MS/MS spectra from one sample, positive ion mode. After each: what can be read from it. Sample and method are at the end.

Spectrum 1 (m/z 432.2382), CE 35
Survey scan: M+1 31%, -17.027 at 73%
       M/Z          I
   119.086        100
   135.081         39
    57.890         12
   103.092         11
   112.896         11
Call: Composition C24H34NO6+; not identified further. Confidence 0.93. RT = 9.9 min.
Annotated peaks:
- 119.086: C9H11+
- 135.081: C9H11O+

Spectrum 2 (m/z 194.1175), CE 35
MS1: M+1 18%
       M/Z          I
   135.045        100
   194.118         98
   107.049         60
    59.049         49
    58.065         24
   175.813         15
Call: Composition C11H16NO2+; not identified further. Confidence 1.00. RT = 10.0 min.
Annotated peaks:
- 58.065: C3H8N+
- 59.049: C3H7O+
- 107.049: C7H7O+ loss of C4H9NO
- 135.045: C8H7O2+ loss of C3H9N
- 194.118: C11H16NO2+ precursor
Structure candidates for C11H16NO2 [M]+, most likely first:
- (4-carboxyphenyl)methyl-trimethylazanium, C[N+](C)(C)Cc1ccc(C(=O)O)cc1: 0.33
- not listed: 0.67

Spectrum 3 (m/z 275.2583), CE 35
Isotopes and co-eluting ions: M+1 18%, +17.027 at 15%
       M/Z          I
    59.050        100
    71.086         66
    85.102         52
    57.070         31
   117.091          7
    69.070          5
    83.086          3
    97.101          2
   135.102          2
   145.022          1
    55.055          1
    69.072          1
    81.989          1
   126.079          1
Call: C16H35O3+; most likely C16H34O3 as [M+H]+. No structure assigned. Confidence 0.99. RT = 10.0 min.
Annotated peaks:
- 57.070: C4H9+
- 59.050: C3H7O+
- 69.070: C5H9+
- 71.086: C5H11+
- 85.102: C6H13+
- 117.091: C6H13O2+
Structure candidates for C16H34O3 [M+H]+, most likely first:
- 1-(1-decoxypropan-2-yloxy)propan-2-ol, CCCCCCCCCCOCC(C)OCC(C)O: 0.11
- CC(C)CCCC(C)CCOCC(C)OCC(C)O (in silico): 0.08
- not listed: 0.81

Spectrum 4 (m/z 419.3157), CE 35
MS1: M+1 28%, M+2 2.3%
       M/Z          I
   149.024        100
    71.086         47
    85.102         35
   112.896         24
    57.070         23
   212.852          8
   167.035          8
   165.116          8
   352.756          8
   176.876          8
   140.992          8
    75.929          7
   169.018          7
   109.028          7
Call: C26H43O4+; most likely C26H42O4 as [M+H]+. No structure assigned. Class: Benzene and substituted derivatives. Confidence 0.97. RT = 9.9 min.
Annotated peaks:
- 57.070: C4H9+
- 71.086: C5H11+
- 85.102: C6H13+
- 109.028: C6H5O2+
- 149.024: C8H5O3+
- 167.035: C8H7O4+
Structure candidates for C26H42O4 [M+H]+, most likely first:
- Diisononyl phthalate, CC(C)CCCCCCOC(=O)c1ccccc1C(=O)OCCCCCCC(C)C: 0.30
- Bis(3,5,5-trimethylhexyl) phthalate, CC(CCOC(=O)c1ccccc1C(=O)OCCC(C)CC(C)(C)C)CC(C)(C)C: 0.06
- Dinonyl phthalate, CCCCCCCCCOC(=O)c1ccccc1C(=O)OCCCCCCCCC: 0.04
- Octyl decyl phthalate, CCCCCCCCCCOC(=O)c1ccccc1C(=O)OCCCCCCCC: 0.03
- not listed: 0.57

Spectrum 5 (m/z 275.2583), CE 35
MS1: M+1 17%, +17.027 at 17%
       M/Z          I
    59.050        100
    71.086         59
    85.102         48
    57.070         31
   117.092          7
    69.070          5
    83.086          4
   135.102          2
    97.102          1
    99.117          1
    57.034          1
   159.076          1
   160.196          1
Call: C16H35O3+; most likely C16H34O3 as [M+H]+. No structure assigned. Confidence 0.99. RT = 10.0 min.
Annotated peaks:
- 57.070: C4H9+
- 59.050: C3H7O+
- 69.070: C5H9+
- 71.086: C5H11+
- 85.102: C6H13+
- 117.092: C6H13O2+
Structure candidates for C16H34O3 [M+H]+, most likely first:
- 1-(1-decoxypropan-2-yloxy)propan-2-ol, CCCCCCCCCCOCC(C)OCC(C)O: 0.11
- CC(C)CCCC(C)CCOCC(C)OCC(C)O (in silico): 0.08
- not listed: 0.81

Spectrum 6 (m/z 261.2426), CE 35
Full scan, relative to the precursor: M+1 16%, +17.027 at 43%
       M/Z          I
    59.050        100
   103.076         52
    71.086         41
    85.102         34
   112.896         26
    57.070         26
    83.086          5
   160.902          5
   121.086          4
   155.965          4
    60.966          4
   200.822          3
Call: C15H33O3+; most likely C15H32O3 as [M+H]+. No structure assigned. Confidence 0.97. RT = 10.0 min.
Annotated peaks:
- 57.070: C4H9+
- 59.050: C3H7O+
- 71.086: C5H11+
- 83.086: C6H11+
- 85.102: C6H13+
- 103.076: C5H11O2+
- 121.086: C5H13O3+
Structure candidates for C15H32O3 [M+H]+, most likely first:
- 1-[2-(2-methoxyethoxy)ethoxy]decane, CCCCCCCCCCOCCOCCOC: 0.45
- not listed: 0.55

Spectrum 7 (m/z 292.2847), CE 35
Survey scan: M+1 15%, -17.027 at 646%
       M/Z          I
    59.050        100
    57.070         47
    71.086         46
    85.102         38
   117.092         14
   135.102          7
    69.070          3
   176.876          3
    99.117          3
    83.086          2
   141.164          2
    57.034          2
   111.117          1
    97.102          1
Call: C16H38NO3+; most likely C16H34O3 as [M+NH4]+. No structure assigned. Confidence 0.95. RT = 10.0 min.
Annotated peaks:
- 57.070: C4H9+
- 59.050: C3H7O+
- 71.086: C5H11+
- 85.102: C6H13+
- 117.092: C6H13O2+
- 135.102: C6H15O3+

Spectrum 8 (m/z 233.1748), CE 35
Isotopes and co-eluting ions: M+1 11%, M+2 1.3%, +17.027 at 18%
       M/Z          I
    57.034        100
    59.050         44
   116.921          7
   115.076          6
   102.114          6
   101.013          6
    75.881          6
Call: Composition C12H25O4+; not identified further. Confidence 0.98. RT = 10.0 min.
Annotated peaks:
- 57.034: C3H5O+
- 59.050: C3H7O+
- 115.076: C6H11O2+
Structure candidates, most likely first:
- C=CCOCC(C)OCC(C)OCC(C)O as [M+H]+: 0.05
- Tetrapropylene glycol, CC(O)COC(C)COC(C)COC(C)CO as [M+H-H2O]+: 0.05
- not listed: 0.90

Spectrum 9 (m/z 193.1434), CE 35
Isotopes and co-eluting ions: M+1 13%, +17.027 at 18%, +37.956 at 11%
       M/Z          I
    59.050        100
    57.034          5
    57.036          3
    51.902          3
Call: Composition C9H21O4+; not identified further. Confidence 0.95. RT = 10.0 min.
Annotated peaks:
- 57.034: C3H5O+
- 59.050: C3H7O+
Structure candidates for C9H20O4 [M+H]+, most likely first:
- 2-[2-(2-hydroxypropoxy)propoxy]propan-1-ol, CC(O)COC(C)COC(C)CO: 0.30
- 3-[3-(3-hydroxypropoxy)propoxy]propan-1-ol, OCCCOCCCOCCCO: 0.09
- CC(CO)OCCCOCCCO (in silico): 0.03
- not listed: 0.58

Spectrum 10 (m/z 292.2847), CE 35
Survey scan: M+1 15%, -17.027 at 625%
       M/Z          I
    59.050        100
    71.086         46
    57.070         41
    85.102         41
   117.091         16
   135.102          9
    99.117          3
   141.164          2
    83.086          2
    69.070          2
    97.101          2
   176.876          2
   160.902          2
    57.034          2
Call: C16H38NO3+; most likely C16H34O3 as [M+NH4]+. No structure assigned. Confidence 0.95. RT = 9.9 min.
Annotated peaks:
- 57.070: C4H9+
- 59.050: C3H7O+
- 71.086: C5H11+
- 85.102: C6H13+
- 117.091: C6H13O2+
- 135.102: C6H15O3+

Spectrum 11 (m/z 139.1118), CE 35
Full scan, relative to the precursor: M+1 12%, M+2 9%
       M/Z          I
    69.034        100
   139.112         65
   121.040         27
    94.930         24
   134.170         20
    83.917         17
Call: Composition C9H15O+; not identified further. Confidence 1.00. RT = 10.0 min.
Annotated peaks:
- 69.034: C4H5O+ loss of C5H10
- 139.112: C9H15O+ precursor
Structure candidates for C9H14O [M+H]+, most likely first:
- Isophorone, CC1=CC(=O)CC(C)(C)C1: 0.37
- not listed: 0.63

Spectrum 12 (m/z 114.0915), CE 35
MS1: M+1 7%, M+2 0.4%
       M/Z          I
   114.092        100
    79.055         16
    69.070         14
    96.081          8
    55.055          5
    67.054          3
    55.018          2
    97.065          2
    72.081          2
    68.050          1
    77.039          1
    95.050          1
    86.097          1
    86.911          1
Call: Composition C6H12NO+; not identified further. Confidence 1.00. RT = 10.0 min.
Annotated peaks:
- 55.018: C3H3O+ loss of C3H9N
- 55.055: C4H7+ loss of C2H5NO
- 67.054: C5H7+ loss of CH5NO
- 68.050: C4H6N+ loss of C2H6O
- 69.070: C5H9+ loss of CH3NO
- 72.081: C4H10N+ loss of C2H2O
- 79.055: C6H7+ loss of H2O + NH3
- 86.097: C5H12N+ loss of CO
- 96.081: C6H10N+ loss of H2O
- 97.065: C6H9O+ loss of NH3
- 114.092: C6H12NO+ precursor

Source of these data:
Species: Vibrio cholerae
Instrument: Thermo Fusion Orbitrap
Study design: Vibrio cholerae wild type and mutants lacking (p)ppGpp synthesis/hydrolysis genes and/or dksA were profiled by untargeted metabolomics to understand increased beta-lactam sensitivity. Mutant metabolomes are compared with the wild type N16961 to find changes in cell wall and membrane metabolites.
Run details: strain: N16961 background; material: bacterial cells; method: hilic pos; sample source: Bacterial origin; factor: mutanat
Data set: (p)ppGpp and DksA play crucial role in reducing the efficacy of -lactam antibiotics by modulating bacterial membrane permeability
